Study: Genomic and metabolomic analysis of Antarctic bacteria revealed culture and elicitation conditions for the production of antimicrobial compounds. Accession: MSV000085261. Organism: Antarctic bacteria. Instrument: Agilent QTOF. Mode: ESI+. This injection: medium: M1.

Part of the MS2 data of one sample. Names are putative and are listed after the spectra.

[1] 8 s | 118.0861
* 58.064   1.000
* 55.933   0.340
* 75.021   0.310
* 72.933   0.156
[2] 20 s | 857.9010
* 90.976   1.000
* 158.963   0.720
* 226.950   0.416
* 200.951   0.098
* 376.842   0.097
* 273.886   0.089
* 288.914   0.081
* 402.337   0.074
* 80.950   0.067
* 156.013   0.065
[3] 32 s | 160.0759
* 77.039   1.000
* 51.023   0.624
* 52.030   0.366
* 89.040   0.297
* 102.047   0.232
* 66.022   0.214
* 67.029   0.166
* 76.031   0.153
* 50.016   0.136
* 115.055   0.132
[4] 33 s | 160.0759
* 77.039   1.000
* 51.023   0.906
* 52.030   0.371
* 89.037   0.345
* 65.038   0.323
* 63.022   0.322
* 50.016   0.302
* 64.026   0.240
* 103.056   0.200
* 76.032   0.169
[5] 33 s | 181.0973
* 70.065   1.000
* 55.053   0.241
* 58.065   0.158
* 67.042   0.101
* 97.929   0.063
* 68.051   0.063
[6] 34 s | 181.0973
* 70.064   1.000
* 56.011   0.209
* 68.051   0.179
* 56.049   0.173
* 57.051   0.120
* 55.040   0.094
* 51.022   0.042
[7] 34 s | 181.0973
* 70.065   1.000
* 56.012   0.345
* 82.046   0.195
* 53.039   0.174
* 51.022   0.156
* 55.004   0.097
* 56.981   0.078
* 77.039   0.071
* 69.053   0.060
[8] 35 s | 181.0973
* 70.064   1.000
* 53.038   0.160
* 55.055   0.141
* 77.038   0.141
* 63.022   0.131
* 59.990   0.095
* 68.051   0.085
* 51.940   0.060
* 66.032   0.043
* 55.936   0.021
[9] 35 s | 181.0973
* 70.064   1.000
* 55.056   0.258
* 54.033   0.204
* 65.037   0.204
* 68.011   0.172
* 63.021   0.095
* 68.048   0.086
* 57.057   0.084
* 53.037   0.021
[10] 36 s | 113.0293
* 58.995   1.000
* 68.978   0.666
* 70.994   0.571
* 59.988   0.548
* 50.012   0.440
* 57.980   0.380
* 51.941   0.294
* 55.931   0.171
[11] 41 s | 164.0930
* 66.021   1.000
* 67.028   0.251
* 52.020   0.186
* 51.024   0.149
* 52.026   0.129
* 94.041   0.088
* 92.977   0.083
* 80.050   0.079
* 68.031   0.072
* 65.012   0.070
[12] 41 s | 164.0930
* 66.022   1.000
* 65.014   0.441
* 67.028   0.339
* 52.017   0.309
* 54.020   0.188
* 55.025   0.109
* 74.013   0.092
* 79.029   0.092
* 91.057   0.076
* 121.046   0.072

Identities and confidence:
1 (118.0861): Composition C5H12NO2+; not identified further.
Peak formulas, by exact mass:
58.064 = C3H8N+ loss of C2H4O2
2 (857.9010): Unassigned.
3 (160.0759): Composition C10H10NO+; not identified further.
Peak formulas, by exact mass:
51.023 = C4H3+ loss of C6H7NO
77.039 = C6H5+ loss of C4H5NO
89.040 = C7H5+ loss of C3H5NO
115.055 = C9H7+ loss of CH3NO
4 (160.0759): C10H10NO+; most likely C10H9NO as [M+H]+. No structure assigned.
Peak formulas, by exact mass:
51.023 = C4H3+ loss of C6H7NO
63.022 = C5H3+ loss of C5H7NO
65.038 = C5H5+ loss of C5H5NO
77.039 = C6H5+ loss of C4H5NO
89.037 = C7H5+ loss of C3H5NO
5 (181.0973): Composition C9H13N2O2+; not identified further.
Peak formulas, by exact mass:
55.053 = C4H7+ loss of C5H6N2O2
58.065 = C3H8N+ loss of C6H5NO2
68.051 = C4H6N+ loss of C5H7NO2
70.065 = C4H8N+ loss of C5H5NO2
6 (181.0973): Composition C9H13N2O2+; not identified further.
Peak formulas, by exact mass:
51.022 = C4H3+ loss of C5H10N2O2
56.011 = C2H2NO+ loss of C7H11NO
56.049 = C3H6N+ loss of C6H7NO2
68.051 = C4H6N+ loss of C5H7NO2
70.064 = C4H8N+ loss of C5H5NO2
7 (181.0973): Composition C9H13N2O2+; not identified further.
Peak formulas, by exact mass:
51.022 = C4H3+ loss of C5H10N2O2
53.039 = C4H5+ loss of C5H8N2O2
56.012 = C2H2NO+ loss of C7H11NO
70.065 = C4H8N+ loss of C5H5NO2
77.039 = C6H5+ loss of C3H8N2O2
8 (181.0973): Composition C9H13N2O2+; not identified further.
Peak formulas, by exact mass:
53.038 = C4H5+ loss of C5H8N2O2
55.055 = C4H7+ loss of C5H6N2O2
63.022 = C5H3+ loss of C4H10N2O2
66.032 = C4H4N+ loss of C5H9NO2
68.051 = C4H6N+ loss of C5H7NO2
70.064 = C4H8N+ loss of C5H5NO2
77.038 = C6H5+ loss of C3H8N2O2
9 (181.0973): Composition C9H13N2O2+; not identified further.
Peak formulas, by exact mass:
54.033 = C3H4N+ loss of C6H9NO2
63.021 = C5H3+ loss of C4H10N2O2
68.048 = C4H6N+ loss of C5H7NO2
70.064 = C4H8N+ loss of C5H5NO2
10 (113.0293): No confident match or formula.
11 (164.0930): C7H10N5+; most likely C7H9N5 as [M+H]+. No structure assigned.
Structure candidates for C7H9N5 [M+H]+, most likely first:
6-dimethylaminopurine, CN(C)c1ncnc2nc[nH]c12, p=0.26
N,N-dimethylpurin-4-amine, CN(C)C12N=CN=CC1=NC=N2, p=0.06
none of these, p=0.68
Peak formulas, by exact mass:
51.024 = C4H3+ loss of C3H7N5
52.020 = C3H2N+ loss of C4H8N4
65.012 = C3HN2+ loss of C4H9N3
67.028 = C3H3N2+ loss of C4H7N3
80.050 = C5H6N+ loss of C2H4N4
94.041 = C4H4N3+ loss of C3H6N2
12 (164.0930): Composition C7H10N5+; not identified further.
Peak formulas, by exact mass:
52.017 = C3H2N+ loss of C4H8N4
65.014 = C3HN2+ loss of C4H9N3
79.029 = C4H3N2+ loss of C3H7N3
